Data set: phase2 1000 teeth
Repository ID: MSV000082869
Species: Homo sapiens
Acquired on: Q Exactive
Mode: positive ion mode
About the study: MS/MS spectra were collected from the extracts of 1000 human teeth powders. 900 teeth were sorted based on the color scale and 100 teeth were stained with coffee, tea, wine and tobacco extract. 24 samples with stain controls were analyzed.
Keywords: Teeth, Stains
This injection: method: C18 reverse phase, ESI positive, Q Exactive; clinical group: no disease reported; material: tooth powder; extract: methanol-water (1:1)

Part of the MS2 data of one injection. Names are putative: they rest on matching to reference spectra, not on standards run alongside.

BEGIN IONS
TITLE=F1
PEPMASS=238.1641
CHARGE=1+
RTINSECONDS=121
87.044 6 C4H7O2+
89.060 100 C4H9O2+
131.070 5
133.086 16 C6H13O3+
150.091 3
177.112 17 C8H17O4+ loss of C2H7NO
END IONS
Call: The ion is C10H24NO5+.

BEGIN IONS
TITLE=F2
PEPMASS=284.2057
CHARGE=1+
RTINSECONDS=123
81.070 9 C6H9+
84.081 3
89.060 94 C4H9O2+
117.091 100 C6H13O2+
123.116 16 C9H15+
133.086 60 C6H13O3+
145.049 10 C6H9O4+
161.117 21
177.112 13
179.127 4
184.132 3
202.107 33
223.154 5 C10H23O5+ loss of C2H7NO
243.146 19
267.179 92 C12H27O6+ loss of NH3
END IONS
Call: C12H30NO6+; most likely C12H26O6 as [M+NH4]+. No structure assigned. Class: Organooxygen compounds.
Possible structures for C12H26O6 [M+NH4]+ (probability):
- 3,6,9,12,15-Pentaoxaheptadecan-1-ol, CCOCCOCCOCCOCCOCCO (0.40)
- other (0.60)

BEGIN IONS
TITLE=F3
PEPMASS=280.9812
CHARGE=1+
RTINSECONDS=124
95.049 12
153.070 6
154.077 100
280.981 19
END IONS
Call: Unknown.

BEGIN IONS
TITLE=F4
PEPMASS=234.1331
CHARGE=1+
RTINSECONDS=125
99.080 20 C6H11O+
113.059 53 C6H9O2+
127.075 100 C7H11O2+
155.070 5 C8H11O3+ loss of C2H9NO2
171.101 4 C9H15O3+ loss of CH5NO2
173.080 9 C8H13O4+ loss of C2H7NO
199.096 14 C10H15O4+ loss of H2O + NH3
217.107 45 C10H17O5+ loss of NH3
END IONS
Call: C10H20NO5+; most likely C10H16O5 as [M+NH4]+. No structure assigned.

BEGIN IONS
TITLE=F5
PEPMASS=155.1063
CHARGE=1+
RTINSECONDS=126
81.070 4
90.948 7
91.054 11 C7H7+ loss of C2H8O2
98.984 4
109.064 4
109.101 100 C8H13+ loss of CH2O2
113.963 37
131.974 17
137.096 6 C9H13O+ loss of H2O
155.106 6 precursor
END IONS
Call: The ion is C9H15O2+. May be an in-source fragment.

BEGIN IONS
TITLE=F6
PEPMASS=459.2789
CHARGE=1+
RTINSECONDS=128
87.044 7 C4H7O2+
89.060 100 C4H9O2+ from *CCOCCO
133.086 60 C6H13O3+ from *CCOCCOCCO
177.112 14 C8H17O4+ from *CCOCCOCCOCCO
END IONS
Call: C20H42O11, seen as [M+H]+; assigned to decaethylene glycol, OCCOCCOCCOCCOCCOCCOCCOCCOCCOCCO. Class: Organooxygen compounds.
Possible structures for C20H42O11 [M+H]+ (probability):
- decaethylene glycol, OCCOCCOCCOCCOCCOCCOCCOCCOCCOCCO (0.92)
- other (0.08)

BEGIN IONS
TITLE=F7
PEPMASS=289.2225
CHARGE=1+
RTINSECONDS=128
83.085 1 C6H11+
86.096 1 C5H12N+
87.044 2 C4H7O2+
89.060 1
95.085 1 C7H11+
98.096 4 C6H12N+
105.054 1 C4H9O3+
111.044 1 C6H7O2+
111.080 1 C7H11O+
112.075 1 C6H10NO+
113.059 1 C6H9O2+
118.050 2 C4H8NO3+
123.116 1 C9H15+
126.091 1 C7H12NO+
126.127 1 C8H16N+
140.143 1 C9H18N+
142.159 2 C9H20N+
153.091 1 C9H13O2+
155.070 1 C8H11O3+
167.154 1 C10H19N2+
168.138 17 C10H18NO+
183.065 3
183.149 2 C10H19N2O+
185.164 5 C10H21N2O+
193.990 1
201.207 1 C10H25N4+ loss of C3H4O3
210.160 14 C11H20N3O+ loss of C2H9NO2
212.164 1
227.138 1
227.188 2
229.191 2 C12H25N2O2+ loss of CH4N2O
247.200 2 C12H27N2O3+ loss of CH2N2
255.169 4
272.197 1 C13H26N3O3+ loss of NH3
289.222 100 precursor
END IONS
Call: Ion C13H29N4O3+; neutral C13H28N4O3, RDBE 2; structure open.

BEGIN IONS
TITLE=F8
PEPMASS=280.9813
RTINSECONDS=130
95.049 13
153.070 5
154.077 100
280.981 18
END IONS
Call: No confident match or formula.

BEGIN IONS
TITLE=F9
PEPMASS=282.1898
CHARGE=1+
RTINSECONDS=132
87.044 12 C4H7O2+
89.060 100 C4H9O2+
131.070 5 C6H11O3+
133.086 88 C6H13O3+
155.081 3
175.096 3
177.112 5 C8H17O4+
END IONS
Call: The ion is C12H28NO6+. Class: Organooxygen compounds.

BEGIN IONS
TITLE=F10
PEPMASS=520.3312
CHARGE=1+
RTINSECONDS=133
87.044 9 C4H7O2+
89.060 100 C4H9O2+ from *CCOCCO
131.070 3 C6H11O3+
133.086 69 C6H13O3+ from *CCOCCOCCO
177.112 19 C8H17O4+ from *CCOCCOCCOCCO
221.138 4 C10H21O5+ from *CCOCCOCCOCCOCCO
503.305 10 C22H47O12+ loss of NH3
END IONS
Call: Neutral formula C22H46O12 ([M+NH4]+); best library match undecaethylene glycol, SMILES C(CO)OCCOCCOCCOCCOCCOCCOCCOCCOCCOCCO. (Organooxygen compounds)

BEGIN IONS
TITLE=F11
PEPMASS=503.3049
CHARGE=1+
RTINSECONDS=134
86.096 8
87.044 11 C4H7O2+
89.060 100 C4H9O2+ from *CCOCCO
120.080 6
131.070 4 C6H11O3+
133.086 61 C6H13O3+ from *CCOCCOCCO
177.112 14 C8H17O4+ from *CCOCCOCCOCCO
END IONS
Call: undecaethylene glycol, C22H46O12, [M+H]+, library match (level 2). SMILES O(CCOCCOCCOCCOCCO)CCOCCOCCOCCOCCOCCO. (Organic oxygen compounds > Organooxygen compounds)

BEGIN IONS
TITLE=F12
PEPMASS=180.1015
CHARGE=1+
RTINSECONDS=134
106.065 100 C7H8N+ loss of C3H6O2
120.080 41 C8H10N+ loss of C2H4O2
180.101 17 precursor
END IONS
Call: C10H14NO2+; most likely C10H13NO2 as [M+H]+. No structure assigned.

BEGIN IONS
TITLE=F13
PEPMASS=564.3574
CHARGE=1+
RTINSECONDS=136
87.044 11 C4H7O2+
89.060 100 C4H9O2+ from *CCOCCO
131.070 4 C6H11O3+
133.086 68 C6H13O3+ from *CCOCCOCCO
177.112 19 C8H17O4+ from *CCOCCOCCOCCO
221.138 3 C10H21O5+ from *CCOCCOCCOCCOCCO
547.331 7 C24H51O13+ loss of NH3
END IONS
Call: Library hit: dodecaethylene glycol; C24H50O13; [M+NH4]+; OCCOCCOCCOCCOCCOCCOCCOCCOCCOCCOCCOCCO. (Organic oxygen compounds / Organooxygen compounds)

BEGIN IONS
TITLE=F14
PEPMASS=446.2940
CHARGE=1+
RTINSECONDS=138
86.096 10
87.044 13 C4H7O2+
89.060 84 C4H9O2+
103.075 100 C5H11O2+
117.091 4 C6H13O2+
133.086 63 C6H13O3+
147.101 48 C7H15O3+
177.112 17 C8H17O4+
204.087 5
261.060 21
273.060 15
347.098 10
375.091 4
429.269 22 C19H41O10+ loss of NH3
END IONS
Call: C19H44NO10+; most likely C19H40O10 as [M+NH4]+. No structure assigned. Class: Organooxygen compounds.
Possible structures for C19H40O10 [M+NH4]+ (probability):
- nonaethylene glycol monomethyl ether, COCCOCCOCCOCCOCCOCCOCCOCCOCCO (0.50)
- other (0.50)

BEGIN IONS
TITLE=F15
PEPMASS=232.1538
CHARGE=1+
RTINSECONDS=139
109.101 9 C8H13+
127.111 100 C8H15O+
170.117 19 C9H16NO2+ loss of C2H6O2
186.168 10
END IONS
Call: The ion is C11H22NO4+. Class: Carboxylic acids and derivatives.

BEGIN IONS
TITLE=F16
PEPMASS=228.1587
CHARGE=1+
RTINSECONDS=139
81.070 4
84.081 15 C5H10N+
88.039 3
96.044 7 C5H6NO+
97.101 27 C7H13+
98.096 4 C6H12N+
110.060 6 C6H8NO+
123.116 13 C9H15+
128.070 12 C6H10NO2+
140.143 46 C9H18N+ loss of C3H4O3
142.086 13 C7H12NO2+ loss of C5H10O
166.122 41 C10H16NO+ loss of C2H6O2
184.133 100 C10H18NO2+ loss of C2H4O
186.112 3
228.159 74 precursor
END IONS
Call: The ion is C12H22NO3+.

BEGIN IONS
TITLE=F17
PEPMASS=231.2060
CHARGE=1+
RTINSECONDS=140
83.085 5 C6H11+
96.995 5
102.055 18 C4H8NO2+
112.075 2
116.070 3 C5H10NO2+
142.159 2
144.101 2
168.138 7 C10H18NO+ loss of C2H9NO
185.164 65 C10H21N2O+ loss of C2H6O
189.057 2
214.179 5 C12H24NO2+ loss of NH3
231.206 100 precursor
END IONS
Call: The ion is C12H27N2O2+.

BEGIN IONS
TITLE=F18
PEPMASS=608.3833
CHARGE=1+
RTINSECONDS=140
87.044 13 C4H7O2+
89.059 100 C4H9O2+
131.070 5
133.086 68 C6H13O3+
177.112 19 C8H17O4+
221.138 3 C10H21O5+
591.357 5
END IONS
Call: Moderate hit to HO-PEG13-OH, OCCOCCOCCOCCOCCOCCOCCOCCOCCOCCOCCOCCOCCO; C26H54O14 as [M+NH4]+. The formula is firmer than the structure.
